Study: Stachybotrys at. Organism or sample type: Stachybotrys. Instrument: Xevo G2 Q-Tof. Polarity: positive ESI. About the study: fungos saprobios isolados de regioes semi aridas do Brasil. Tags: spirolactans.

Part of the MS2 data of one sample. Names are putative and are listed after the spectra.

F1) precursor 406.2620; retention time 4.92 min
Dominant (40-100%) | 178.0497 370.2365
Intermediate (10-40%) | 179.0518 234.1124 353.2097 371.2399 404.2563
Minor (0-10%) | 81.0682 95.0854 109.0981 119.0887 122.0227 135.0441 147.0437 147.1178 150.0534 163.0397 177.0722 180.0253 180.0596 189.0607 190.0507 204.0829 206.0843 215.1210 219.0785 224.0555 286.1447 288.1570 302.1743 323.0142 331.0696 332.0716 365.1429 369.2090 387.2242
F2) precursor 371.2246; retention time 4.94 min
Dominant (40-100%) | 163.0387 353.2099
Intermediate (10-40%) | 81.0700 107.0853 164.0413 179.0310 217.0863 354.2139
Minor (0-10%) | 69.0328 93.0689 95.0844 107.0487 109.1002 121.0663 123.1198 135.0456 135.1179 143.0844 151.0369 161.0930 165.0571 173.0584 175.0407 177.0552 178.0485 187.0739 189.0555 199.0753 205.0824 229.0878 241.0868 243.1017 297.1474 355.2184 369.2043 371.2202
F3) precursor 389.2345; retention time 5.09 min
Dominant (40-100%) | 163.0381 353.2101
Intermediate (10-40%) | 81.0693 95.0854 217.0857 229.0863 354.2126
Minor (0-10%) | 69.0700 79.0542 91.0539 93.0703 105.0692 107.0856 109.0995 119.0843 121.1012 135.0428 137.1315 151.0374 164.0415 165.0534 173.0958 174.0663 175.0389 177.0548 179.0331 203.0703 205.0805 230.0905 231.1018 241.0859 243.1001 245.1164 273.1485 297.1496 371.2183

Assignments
F1 (406.2620): Composition C23H36NO5+; not identified further.
Fragment ions: 95.0854: C7H11+; 122.0227: C6H4NO2+; 135.0441: C8H7O2+; 147.0437: C9H7O2+; 163.0397: C9H7O3+; 178.0497: C9H8NO3+; 190.0507: C10H8NO3+; 219.0785: C16H11O+ loss of C7H25NO4; 224.0555: C10H10NO5+ loss of C13H26; 234.1124: C13H16NO3+ loss of C10H20O2; 288.1570: C17H22NO3+ loss of C6H14O2; 302.1743: C18H24NO3+ loss of C5H12O2; 353.2097: C23H29O3+ loss of 2 H2O + NH3; 370.2365: C23H32NO3+ loss of 2 H2O
F2 (371.2246): Composition C23H31O4+; not identified further.
Possible structures (probability): Daurichromenic acid, CC(C)=CCCC(C)=CCCC1(C)C=Cc2c(cc(C)c(C(=O)O)c2O)O1 as [M+H]+: 0.10; CC(C)=CCCC(C)=CCCC1(C)Oc2c(C=O)c(CO)cc(O)c2CC1O as [M+H-H2O]+: 0.10; something else: 0.80
Fragment ions: 69.0328: C4H5O+; 81.0700: C6H9+; 93.0689: C7H9+; 95.0844: C7H11+; 107.0487: C7H7O+; 107.0853: C8H11+; 109.1002: C8H13+; 143.0844: C11H11+; 163.0387: C9H7O3+; 173.0584: C11H9O2+ loss of C12H22O2; 177.0552: C10H9O3+ loss of C13H22O; 187.0739: C12H11O2+ loss of C11H20O2; 189.0555: C11H9O3+ loss of C12H22O; 199.0753: C13H11O2+ loss of C10H20O2; 217.0863: C13H13O3+ loss of C10H18O; 241.0868: C15H13O3+ loss of C8H18O; 243.1017: C15H15O3+ loss of C8H16O; 297.1474: C19H21O3+ loss of C4H10O; 353.2099: C23H29O3+ loss of H2O; 371.2202: precursor
F3 (389.2345): Composition C23H33O5+; not identified further.
Fragment ions: 81.0693: C6H9+; 95.0854: C7H11+; 137.1315: C10H17+; 163.0381: C9H7O3+; 175.0389: C10H7O3+; 177.0548: C10H9O3+; 179.0331: C9H7O4+; 203.0703: C12H11O3+ loss of C11H22O2; 217.0857: C13H13O3+ loss of C10H20O2; 229.0863: C14H13O3+ loss of C9H20O2; 243.1001: C15H15O3+ loss of C8H18O2; 353.2101: C23H29O3+ loss of 2 H2O; 371.2183: C23H31O4+ loss of H2O
